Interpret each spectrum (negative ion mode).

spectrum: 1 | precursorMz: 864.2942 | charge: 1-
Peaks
359.0988   999 C15H19O10-
197.0457   927 C9H9O5-
179.0350   508 C9H7O4-
342.1350   312 C19H20NO5-
72.9930   250 C2HO3-
504.1886   243 C25H30NO10-
135.0452   239 C8H7O2-
123.0453   56 C7H7O2-
311.0934   54 C18H15O5-
Assignment: The ion is C40H50NO20-. Class: Tannins. CE 27.5.

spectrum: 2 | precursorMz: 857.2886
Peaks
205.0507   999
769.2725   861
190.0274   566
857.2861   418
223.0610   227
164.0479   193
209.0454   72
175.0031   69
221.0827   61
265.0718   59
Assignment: Not annotated. CE 27.5.

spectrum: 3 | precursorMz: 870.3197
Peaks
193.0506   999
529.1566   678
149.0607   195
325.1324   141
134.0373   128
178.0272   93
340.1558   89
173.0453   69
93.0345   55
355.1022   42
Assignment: No annotation. CE 27.5.

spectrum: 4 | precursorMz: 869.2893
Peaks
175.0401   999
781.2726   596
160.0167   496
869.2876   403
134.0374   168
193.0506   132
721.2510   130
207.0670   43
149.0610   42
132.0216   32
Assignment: Unknown. CE 27.5.

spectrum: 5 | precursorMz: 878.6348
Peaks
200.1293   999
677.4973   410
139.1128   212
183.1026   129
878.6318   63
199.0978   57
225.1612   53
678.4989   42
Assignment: No confident match or formula. CE 27.5.

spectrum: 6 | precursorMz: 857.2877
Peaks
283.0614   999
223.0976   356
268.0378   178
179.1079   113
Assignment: Unassigned. CE 27.5.

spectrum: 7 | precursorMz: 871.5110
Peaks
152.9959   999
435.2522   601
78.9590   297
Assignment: Unknown. CE 27.5.

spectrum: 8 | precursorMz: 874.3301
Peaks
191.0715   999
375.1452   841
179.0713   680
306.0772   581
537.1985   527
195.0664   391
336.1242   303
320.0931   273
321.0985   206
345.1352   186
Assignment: Unassigned. CE 27.5.

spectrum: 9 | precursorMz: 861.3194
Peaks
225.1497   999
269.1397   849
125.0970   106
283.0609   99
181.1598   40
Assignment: Unknown. CE 27.5.

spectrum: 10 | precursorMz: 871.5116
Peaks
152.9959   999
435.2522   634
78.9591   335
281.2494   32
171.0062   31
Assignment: No confident match or formula. CE 27.5.

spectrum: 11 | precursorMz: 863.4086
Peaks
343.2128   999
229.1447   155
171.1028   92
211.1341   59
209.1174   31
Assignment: No confident match or formula. CE 27.5.

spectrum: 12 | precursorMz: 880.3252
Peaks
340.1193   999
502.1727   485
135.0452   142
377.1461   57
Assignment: Unassigned. CE 27.5.

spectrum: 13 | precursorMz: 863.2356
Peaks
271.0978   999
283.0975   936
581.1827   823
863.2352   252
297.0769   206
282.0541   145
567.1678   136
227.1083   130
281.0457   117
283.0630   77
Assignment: No confident match or formula. CE 27.5.

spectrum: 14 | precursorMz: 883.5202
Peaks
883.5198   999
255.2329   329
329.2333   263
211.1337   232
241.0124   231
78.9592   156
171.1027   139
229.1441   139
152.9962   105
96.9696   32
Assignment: Unknown. CE 27.5.

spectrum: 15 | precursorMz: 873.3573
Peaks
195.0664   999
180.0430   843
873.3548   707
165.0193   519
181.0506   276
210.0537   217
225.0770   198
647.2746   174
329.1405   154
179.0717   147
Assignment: Unassigned. CE 27.5.

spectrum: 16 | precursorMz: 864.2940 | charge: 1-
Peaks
197.0457   999 C9H9O5-
359.0988   787 C15H19O10-
179.0350   331 C9H7O4-
72.9930   264 C2HO3-
342.1349   155 C19H20NO5-
504.1884   82 C25H30NO10-
135.0452   76 C8H7O2-
123.0451   66 C7H7O2-
311.0924   31
Assignment: The ion is C40H50NO20-. Class: Tannins. CE 27.5.

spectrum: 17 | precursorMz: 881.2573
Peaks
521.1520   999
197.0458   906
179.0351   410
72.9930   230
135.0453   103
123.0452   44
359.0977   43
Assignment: No annotation. CE 27.5.

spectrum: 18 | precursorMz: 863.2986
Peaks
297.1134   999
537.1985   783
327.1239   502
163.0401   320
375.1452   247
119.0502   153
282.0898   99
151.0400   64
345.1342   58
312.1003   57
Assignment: No annotation. CE 27.5.

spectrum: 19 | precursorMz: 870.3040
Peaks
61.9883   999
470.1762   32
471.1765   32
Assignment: No confident match or formula. CE 27.5.

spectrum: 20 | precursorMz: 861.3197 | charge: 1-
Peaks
175.0400   999 C10H7O3-
439.1609   570 C21H27O10-
861.3198   359 C42H53O19- precursor
160.0163   211
193.0505   184 C10H9O4-
134.0373   121 C8H6O2-•
165.0560   62 C9H9O3-
813.2941   47
665.2437   42 C32H41O15-
150.0319   39
Assignment: C42H53O19-; most likely C42H54O19 as [M-H]-. No structure assigned. CE 27.5.

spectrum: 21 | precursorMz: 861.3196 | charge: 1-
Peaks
175.0401   999 C10H7O3-
439.1615   690 C21H27O10-
160.0165   243
193.0508   176 C10H9O4-
665.2473   103 C32H41O15-
134.0374   100 C8H6O2-•
813.2977   73 C41H49O17-
861.3237   70 C42H53O19- precursor
Assignment: C42H53O19-; most likely C42H54O19 as [M-H]-. No structure assigned. CE 27.5.

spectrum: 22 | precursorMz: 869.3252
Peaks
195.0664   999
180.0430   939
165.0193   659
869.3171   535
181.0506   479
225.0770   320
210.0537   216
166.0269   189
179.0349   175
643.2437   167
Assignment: Not annotated. CE 27.5.

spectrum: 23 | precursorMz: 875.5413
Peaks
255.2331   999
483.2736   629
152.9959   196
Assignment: Unknown. CE 27.5.

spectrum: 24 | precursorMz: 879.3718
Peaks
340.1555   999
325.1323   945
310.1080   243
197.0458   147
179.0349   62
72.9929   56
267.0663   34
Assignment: No confident match or formula. CE 27.5.

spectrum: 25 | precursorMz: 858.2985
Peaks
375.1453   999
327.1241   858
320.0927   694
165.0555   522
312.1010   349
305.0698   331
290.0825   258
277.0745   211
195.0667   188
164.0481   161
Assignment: No annotation. CE 27.5.

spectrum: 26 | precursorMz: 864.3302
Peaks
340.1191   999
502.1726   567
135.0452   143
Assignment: Unassigned. CE 27.5.

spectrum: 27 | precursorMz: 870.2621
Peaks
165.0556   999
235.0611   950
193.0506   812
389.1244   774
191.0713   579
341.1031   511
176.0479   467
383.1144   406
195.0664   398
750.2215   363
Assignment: Unassigned. CE 27.5.

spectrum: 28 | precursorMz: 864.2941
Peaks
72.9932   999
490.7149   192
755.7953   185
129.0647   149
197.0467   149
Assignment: No annotation. CE 27.5.

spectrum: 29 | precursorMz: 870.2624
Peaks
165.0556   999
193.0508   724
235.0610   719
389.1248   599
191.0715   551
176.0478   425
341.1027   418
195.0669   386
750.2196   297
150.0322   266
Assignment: Not annotated. CE 27.5.

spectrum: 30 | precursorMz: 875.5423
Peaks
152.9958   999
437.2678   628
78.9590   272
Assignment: Unknown. CE 27.5.

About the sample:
Source given for the study: Coptis chinensis
MS platform: Q Exactive
Project: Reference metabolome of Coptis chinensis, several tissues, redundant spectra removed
